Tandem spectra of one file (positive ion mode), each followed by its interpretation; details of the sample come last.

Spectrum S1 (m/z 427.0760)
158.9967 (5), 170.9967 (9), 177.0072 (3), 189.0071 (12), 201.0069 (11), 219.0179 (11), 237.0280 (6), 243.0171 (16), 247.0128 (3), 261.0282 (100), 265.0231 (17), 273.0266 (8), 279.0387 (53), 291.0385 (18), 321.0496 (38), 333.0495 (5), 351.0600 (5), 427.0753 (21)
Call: Not annotated. RT = 1.9 min

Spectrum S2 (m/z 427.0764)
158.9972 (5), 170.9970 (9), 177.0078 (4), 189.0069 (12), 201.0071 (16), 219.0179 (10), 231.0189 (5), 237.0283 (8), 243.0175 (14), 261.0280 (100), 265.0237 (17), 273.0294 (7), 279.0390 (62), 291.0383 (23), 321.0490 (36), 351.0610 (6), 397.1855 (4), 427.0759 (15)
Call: Unassigned. RT = 2.0 min

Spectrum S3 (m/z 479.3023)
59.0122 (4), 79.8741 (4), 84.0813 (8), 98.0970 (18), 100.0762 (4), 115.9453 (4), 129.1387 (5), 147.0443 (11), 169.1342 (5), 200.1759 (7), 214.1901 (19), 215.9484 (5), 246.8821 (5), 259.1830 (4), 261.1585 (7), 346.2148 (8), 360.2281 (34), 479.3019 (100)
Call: Likely formula C28H38N4O3 ([M+H]+, ion C28H39N4O3+). RT = 2.0 min.
Fragment ions: 59.0122 C2H3O2+; 84.0813 C5H10N+; 98.0970 C6H12N+; 100.0762 C5H10NO+; 129.1387 C7H17N2+; 147.0443 C9H7O2+; 169.1342 C9H17N2O+; 200.1759 C10H22N3O+; 346.2148 C22H26N4+•; 360.2281 C20H30N3O3+; 479.3019 C28H39N4O3+ precursor
Possible structures for C28H38N4O3 [M+H]+ (probability): O=C1CC(c2ccccc2)NCCCNCCCCN(C(=O)C=Cc2ccc(O)cc2)CCCN1 (in silico) (16%); O=C1CC(c2ccccc2)NCCCNCCCCN(C(=O)C=Cc2cccc(O)c2)CCCN1 (in silico) (3%); not listed (81%)

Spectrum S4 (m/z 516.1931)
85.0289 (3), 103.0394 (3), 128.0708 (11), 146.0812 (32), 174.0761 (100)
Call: Tentative composition C19H34NO15+. RT = 2.0 min.
Fragment ions: 128.0708 C6H10NO2+; 146.0812 C6H12NO3+; 174.0761 C7H12NO4+

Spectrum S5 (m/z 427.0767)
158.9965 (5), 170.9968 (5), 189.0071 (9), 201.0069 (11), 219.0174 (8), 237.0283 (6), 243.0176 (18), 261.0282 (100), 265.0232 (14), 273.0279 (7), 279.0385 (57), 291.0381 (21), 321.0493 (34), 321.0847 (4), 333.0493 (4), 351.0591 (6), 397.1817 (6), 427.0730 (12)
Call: Unknown. RT = 2.0 min

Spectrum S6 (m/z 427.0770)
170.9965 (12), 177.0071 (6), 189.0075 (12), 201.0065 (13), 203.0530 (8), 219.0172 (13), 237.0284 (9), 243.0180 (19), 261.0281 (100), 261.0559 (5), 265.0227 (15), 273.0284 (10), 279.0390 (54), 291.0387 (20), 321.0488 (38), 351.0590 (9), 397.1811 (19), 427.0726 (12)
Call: Not annotated. RT = 2.0 min

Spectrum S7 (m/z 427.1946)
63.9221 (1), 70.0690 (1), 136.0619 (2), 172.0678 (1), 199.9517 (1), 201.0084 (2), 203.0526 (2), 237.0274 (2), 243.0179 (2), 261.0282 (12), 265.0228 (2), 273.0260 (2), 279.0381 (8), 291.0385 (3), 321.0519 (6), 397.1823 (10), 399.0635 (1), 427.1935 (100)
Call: Unassigned. RT = 2.0 min

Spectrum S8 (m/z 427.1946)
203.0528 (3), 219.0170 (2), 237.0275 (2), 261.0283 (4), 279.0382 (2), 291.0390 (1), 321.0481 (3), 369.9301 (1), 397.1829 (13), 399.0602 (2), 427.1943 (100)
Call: No confident match or formula. RT = 2.0 min

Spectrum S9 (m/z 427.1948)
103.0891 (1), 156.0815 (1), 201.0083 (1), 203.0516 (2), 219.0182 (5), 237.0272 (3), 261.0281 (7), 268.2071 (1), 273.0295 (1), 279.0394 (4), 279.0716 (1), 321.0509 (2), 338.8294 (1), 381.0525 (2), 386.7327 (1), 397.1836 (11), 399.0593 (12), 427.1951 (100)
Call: Unassigned. RT = 2.1 min

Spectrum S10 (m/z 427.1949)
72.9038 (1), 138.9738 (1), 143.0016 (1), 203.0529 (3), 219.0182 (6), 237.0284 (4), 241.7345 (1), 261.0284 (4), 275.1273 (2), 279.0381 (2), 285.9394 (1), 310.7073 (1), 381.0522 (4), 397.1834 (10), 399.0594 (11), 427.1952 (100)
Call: Unknown. RT = 2.1 min

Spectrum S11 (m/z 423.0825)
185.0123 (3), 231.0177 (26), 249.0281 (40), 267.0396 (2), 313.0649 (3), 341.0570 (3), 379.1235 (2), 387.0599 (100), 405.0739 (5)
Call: No annotation. RT = 2.3 min

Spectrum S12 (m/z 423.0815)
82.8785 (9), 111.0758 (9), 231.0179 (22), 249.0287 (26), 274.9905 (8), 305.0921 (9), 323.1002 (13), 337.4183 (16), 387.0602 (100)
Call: Not annotated. RT = 2.3 min

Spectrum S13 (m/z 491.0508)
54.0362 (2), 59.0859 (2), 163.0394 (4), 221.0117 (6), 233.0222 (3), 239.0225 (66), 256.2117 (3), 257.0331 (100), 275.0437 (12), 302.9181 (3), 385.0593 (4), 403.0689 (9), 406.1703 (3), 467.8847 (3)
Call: No annotation. RT = 3.3 min

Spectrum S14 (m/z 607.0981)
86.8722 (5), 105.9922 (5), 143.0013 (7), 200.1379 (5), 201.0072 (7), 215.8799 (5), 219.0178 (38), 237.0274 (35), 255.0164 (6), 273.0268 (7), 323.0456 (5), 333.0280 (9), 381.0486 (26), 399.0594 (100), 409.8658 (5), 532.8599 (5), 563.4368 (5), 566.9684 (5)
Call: No confident match or formula. RT = 3.3 min

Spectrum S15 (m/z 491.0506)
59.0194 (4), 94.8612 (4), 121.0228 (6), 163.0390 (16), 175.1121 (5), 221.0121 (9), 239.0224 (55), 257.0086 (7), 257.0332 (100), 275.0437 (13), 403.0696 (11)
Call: Unassigned. RT = 3.3 min

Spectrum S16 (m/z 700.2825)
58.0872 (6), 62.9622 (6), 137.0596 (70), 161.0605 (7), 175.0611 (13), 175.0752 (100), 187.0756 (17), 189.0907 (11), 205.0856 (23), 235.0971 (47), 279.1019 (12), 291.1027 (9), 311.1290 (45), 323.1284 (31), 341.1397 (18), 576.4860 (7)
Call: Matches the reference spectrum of Pinoresinol diglucoside. Formula C32H42O16, ion [M+NH4]+, structure COc1cc(C2OCC3C(c4ccc(OC5OC(CO)C(O)C(O)C5O)c(OC)c4)OCC23)ccc1OC1OC(CO)C(O)C(O)C1O. A positional isomer or stereoisomer could give the same spectrum. RT = 3.3 min.
Fragment ions: 137.0596 C8H9O2+; 175.0752 C11H11O2+; 187.0756 C12H11O2+; 189.0907 C12H13O2+; 205.0856 C12H13O3+; 235.0971 C13H15O4+; 291.1027 C19H15O3+; 311.1290 C19H19O4+; 323.1284 C20H19O4+

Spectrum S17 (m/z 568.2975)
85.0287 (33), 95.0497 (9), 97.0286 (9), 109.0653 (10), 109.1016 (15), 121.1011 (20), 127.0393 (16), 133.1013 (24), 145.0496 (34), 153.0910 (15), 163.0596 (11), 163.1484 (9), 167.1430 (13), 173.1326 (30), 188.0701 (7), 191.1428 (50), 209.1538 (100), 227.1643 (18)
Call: Likely formula C25H42O13 ([M+NH4]+, ion C25H46NO13+). RT = 3.3 min.
Fragment ions: 85.0287 C4H5O2+; 95.0497 C6H7O+; 97.0286 C5H5O2+; 109.0653 C7H9O+; 109.1016 C8H13+; 121.1011 C9H13+; 127.0393 C6H7O3+; 133.1013 C10H13+; 145.0496 C6H9O4+; 153.0910 C9H13O2+; 163.0596 C6H11O5+; 163.1484 C12H19+; 167.1430 C11H19O+; 173.1326 C13H17+; 188.0701 C11H10NO2+; 191.1428 C13H19O+; 209.1538 C13H21O2+; 227.1643 C13H23O3+

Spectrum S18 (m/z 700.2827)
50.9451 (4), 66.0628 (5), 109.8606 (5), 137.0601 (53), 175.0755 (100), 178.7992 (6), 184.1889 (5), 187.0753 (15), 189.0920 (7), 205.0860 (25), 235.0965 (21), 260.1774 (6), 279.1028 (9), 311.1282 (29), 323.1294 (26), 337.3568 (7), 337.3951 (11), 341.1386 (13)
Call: Level 3: C32H42O16 | [M+NH4]+ | Pinoresinol diglucoside or isomer | C1(CO)OC(Oc2ccc(C3OCC4C(c5ccc(OC6OC(CO)C(O)C(O)C6O)c(OC)c5)OCC34)cc2OC)C(O)C(O)C1O. Class: Lignan glycosides. RT = 3.3 min.
Fragment ions: 137.0601 C8H9O2+; 175.0755 C11H11O2+; 187.0753 C12H11O2+; 189.0920 C12H13O2+; 205.0860 C12H13O3+; 235.0965 C13H15O4+; 311.1282 C19H19O4+; 341.1386 C20H21O5+

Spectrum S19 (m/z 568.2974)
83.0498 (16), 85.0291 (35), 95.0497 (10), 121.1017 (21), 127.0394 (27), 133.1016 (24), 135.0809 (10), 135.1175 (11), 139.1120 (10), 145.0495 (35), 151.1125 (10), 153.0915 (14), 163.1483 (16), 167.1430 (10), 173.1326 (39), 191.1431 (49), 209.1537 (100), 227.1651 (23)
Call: Likely formula C25H42O13 ([M+NH4]+, ion C25H46NO13+). RT = 3.4 min.
Fragment ions: 83.0498 C5H7O+; 85.0291 C4H5O2+; 95.0497 C6H7O+; 121.1017 C9H13+; 127.0394 C6H7O3+; 133.1016 C10H13+; 135.0809 C9H11O+; 135.1175 C10H15+; 139.1120 C9H15O+; 145.0495 C6H9O4+; 151.1125 C10H15O+; 153.0915 C9H13O2+; 163.1483 C12H19+; 167.1430 C11H19O+; 173.1326 C13H17+; 191.1431 C13H19O+; 209.1537 C13H21O2+; 227.1651 C13H23O3+

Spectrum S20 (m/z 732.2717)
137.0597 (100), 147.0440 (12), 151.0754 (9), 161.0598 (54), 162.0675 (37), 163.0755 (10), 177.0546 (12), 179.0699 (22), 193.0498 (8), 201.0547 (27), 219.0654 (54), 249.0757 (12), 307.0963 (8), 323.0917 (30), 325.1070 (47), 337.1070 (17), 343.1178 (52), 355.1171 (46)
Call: Likely formula C32H42O18 ([M+NH4]+, ion C32H46NO18+). RT = 3.4 min.
Fragment ions: 137.0597 C8H9O2+; 147.0440 C9H7O2+; 151.0754 C9H11O2+; 161.0598 C10H9O2+; 162.0675 C10H10O2+•; 163.0755 C10H11O2+; 177.0546 C10H9O3+; 179.0699 C10H11O3+; 193.0498 C10H9O4+; 201.0547 C12H9O3+; 219.0654 C12H11O4+; 249.0757 C13H13O5+; 307.0963 C19H15O4+; 323.0917 C19H15O5+; 325.1070 C19H17O5+; 337.1070 C20H17O5+; 343.1178 C19H19O6+; 355.1171 C20H19O6+

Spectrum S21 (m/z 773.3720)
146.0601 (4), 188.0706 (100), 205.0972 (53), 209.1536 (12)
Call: Unassigned. RT = 3.4 min

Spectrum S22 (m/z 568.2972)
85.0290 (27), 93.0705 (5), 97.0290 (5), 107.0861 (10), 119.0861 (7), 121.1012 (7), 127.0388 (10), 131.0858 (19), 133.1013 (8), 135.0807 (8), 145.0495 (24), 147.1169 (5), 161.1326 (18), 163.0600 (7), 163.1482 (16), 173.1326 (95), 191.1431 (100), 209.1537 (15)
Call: Likely formula C25H42O13 ([M+NH4]+, ion C25H46NO13+). RT = 3.4 min.
Fragment ions: 85.0290 C4H5O2+; 93.0705 C7H9+; 97.0290 C5H5O2+; 107.0861 C8H11+; 119.0861 C9H11+; 121.1012 C9H13+; 127.0388 C6H7O3+; 131.0858 C10H11+; 133.1013 C10H13+; 135.0807 C9H11O+; 145.0495 C6H9O4+; 147.1169 C11H15+; 161.1326 C12H17+; 163.0600 C6H11O5+; 163.1482 C12H19+; 173.1326 C13H17+; 191.1431 C13H19O+; 209.1537 C13H21O2+

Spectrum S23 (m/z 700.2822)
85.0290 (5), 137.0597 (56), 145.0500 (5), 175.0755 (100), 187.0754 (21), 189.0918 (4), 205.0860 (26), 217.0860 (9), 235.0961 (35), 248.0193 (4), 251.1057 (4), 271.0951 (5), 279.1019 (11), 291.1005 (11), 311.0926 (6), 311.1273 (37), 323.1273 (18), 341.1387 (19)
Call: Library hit: Pinoresinol diglucoside; C32H42O16; [M+NH4]+; COc1cc(C2OCC3C(c4ccc(OC5OC(CO)C(O)C(O)C5O)c(OC)c4)OCC23)ccc1OC1OC(CO)C(O)C(O)C1O. A positional isomer or stereoisomer could give the same spectrum. RT = 3.4 min.
Fragment ions: 85.0290 C4H5O2+; 137.0597 C8H9O2+; 175.0755 C11H11O2+; 187.0754 C12H11O2+; 189.0918 C12H13O2+; 205.0860 C12H13O3+; 217.0860 C13H13O3+; 235.0961 C13H15O4+; 311.1273 C19H19O4+; 323.1273 C20H19O4+; 341.1387 C20H21O5+

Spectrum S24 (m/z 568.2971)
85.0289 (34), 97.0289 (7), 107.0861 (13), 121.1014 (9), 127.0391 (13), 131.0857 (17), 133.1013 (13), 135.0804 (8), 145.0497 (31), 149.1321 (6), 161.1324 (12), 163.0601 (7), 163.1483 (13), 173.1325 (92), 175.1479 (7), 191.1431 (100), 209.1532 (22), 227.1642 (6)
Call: Likely formula C25H42O13 ([M+NH4]+, ion C25H46NO13+). RT = 3.4 min.
Fragment ions: 85.0289 C4H5O2+; 97.0289 C5H5O2+; 107.0861 C8H11+; 121.1014 C9H13+; 127.0391 C6H7O3+; 131.0857 C10H11+; 133.1013 C10H13+; 135.0804 C9H11O+; 145.0497 C6H9O4+; 149.1321 C11H17+; 161.1324 C12H17+; 163.0601 C6H11O5+; 163.1483 C12H19+; 173.1325 C13H17+; 175.1479 C13H19+; 191.1431 C13H19O+; 209.1532 C13H21O2+; 227.1642 C13H23O3+

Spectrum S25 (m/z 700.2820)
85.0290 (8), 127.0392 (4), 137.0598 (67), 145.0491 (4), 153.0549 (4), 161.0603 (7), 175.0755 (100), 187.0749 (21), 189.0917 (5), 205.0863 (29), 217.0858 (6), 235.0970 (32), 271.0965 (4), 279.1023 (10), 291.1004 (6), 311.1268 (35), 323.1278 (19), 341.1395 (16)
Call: [M+NH4]+, C32H42O16, OC1C(CO)OC(Oc2ccc(C3OCC4C(c5ccc(OC6OC(CO)C(O)C(O)C6O)c(OC)c5)OCC34)cc2OC)C(O)C1O, Pinoresinol diglucoside [level 2] Isomers are not excluded. RT = 3.5 min.
Fragment ions: 85.0290 C4H5O2+; 137.0598 C8H9O2+; 153.0549 C8H9O3+; 175.0755 C11H11O2+; 187.0749 C12H11O2+; 189.0917 C12H13O2+; 205.0863 C12H13O3+; 217.0858 C13H13O3+; 235.0970 C13H15O4+; 271.0965 C16H15O4+; 323.1278 C20H19O4+; 341.1395 C20H21O5+

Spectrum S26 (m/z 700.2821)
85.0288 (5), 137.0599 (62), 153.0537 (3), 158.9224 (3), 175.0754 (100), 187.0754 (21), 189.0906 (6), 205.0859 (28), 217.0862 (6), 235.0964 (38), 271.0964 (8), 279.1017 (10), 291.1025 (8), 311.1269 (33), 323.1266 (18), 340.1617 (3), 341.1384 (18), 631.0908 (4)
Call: Putatively Pinoresinol diglucoside (C32H42O16, [M+NH4]+): COc1cc(C2OCC3C(c4ccc(OC5OC(CO)C(O)C(O)C5O)c(OC)c4)OCC23)ccc1OC1OC(CO)C(O)C(O)C1O Isomers are not excluded. (Lignan glycosides). RT = 3.5 min.
Fragment ions: 85.0288 C4H5O2+; 137.0599 C8H9O2+; 175.0754 C11H11O2+; 187.0754 C12H11O2+; 189.0906 C12H13O2+; 205.0859 C12H13O3+; 217.0862 C13H13O3+; 235.0964 C13H15O4+; 271.0964 C16H15O4+; 291.1025 C19H15O3+; 341.1384 C20H21O5+

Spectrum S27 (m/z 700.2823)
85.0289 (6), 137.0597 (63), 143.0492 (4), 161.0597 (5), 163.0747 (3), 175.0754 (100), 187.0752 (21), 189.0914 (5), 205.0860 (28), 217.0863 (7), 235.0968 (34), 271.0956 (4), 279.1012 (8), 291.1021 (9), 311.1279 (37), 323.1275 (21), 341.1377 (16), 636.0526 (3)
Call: Putatively Pinoresinol diglucoside (C32H42O16, [M+NH4]+): COc1cc(C2OCC3C(c4ccc(OC5OC(CO)C(O)C(O)C5O)c(OC)c4)OCC23)ccc1OC1OC(CO)C(O)C(O)C1O Isomers are not excluded. RT = 3.5 min.
Fragment ions: 85.0289 C4H5O2+; 137.0597 C8H9O2+; 143.0492 C10H7O+; 175.0754 C11H11O2+; 187.0752 C12H11O2+; 189.0914 C12H13O2+; 205.0860 C12H13O3+; 217.0863 C13H13O3+; 235.0968 C13H15O4+; 291.1021 C19H15O3+; 311.1279 C19H19O4+; 323.1275 C20H19O4+; 341.1377 C20H21O5+

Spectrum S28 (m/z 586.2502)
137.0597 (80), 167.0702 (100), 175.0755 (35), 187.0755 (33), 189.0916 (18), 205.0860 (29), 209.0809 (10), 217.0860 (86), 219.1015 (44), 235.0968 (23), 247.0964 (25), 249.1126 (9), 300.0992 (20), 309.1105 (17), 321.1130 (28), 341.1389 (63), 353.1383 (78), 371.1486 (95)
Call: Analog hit: Olivil 4'-O-glucoside | COc1cc(C2OCC(O)(Cc3ccc(OC4OC(CO)C(O)C(O)C4O)c(OC)c3)C2CO)ccc1O | [M+NH4]+ | delta +30.0106 | +CH2O. Likely C27H36O13, observed as [M+NH4]+. Treat the relationship as a lead only. RT = 3.5 min.
Fragment ions: 137.0597 C8H9O2+; 167.0702 C9H11O3+; 175.0755 C11H11O2+; 187.0755 C12H11O2+; 189.0916 C12H13O2+; 205.0860 C12H13O3+; 209.0809 C11H13O4+; 217.0860 C13H13O3+; 219.1015 C13H15O3+; 235.0968 C13H15O4+; 247.0964 C14H15O4+; 300.0992 C17H16O5+•; 321.1130 C20H17O4+

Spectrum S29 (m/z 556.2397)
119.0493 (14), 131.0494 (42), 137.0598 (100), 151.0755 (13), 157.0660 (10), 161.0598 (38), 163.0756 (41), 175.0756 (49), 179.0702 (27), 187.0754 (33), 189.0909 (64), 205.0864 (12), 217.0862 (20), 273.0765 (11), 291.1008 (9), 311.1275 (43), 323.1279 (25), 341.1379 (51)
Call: C26H34O12, [M+NH4]+: COc1cc(C(O)C2COC(c3ccc(OC4OC(CO)C(O)C(O)C4O)c(OC)c3)C2CO)ccc1O or an isomer (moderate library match). RT = 3.5 min.
Fragment ions: 137.0598 C8H9O2+; 163.0756 C10H11O2+; 175.0756 C11H11O2+; 187.0754 C12H11O2+; 189.0909 C12H13O2+; 205.0864 C12H13O3+; 217.0862 C13H13O3+

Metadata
Species: Asplenium musifolium
Acquired on: Orbitrap Fusion
Study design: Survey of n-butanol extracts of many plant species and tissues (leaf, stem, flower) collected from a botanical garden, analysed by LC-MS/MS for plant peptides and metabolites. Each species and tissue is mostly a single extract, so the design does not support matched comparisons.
Material: leaf
Setting: botanical garden, adult live plants
Project: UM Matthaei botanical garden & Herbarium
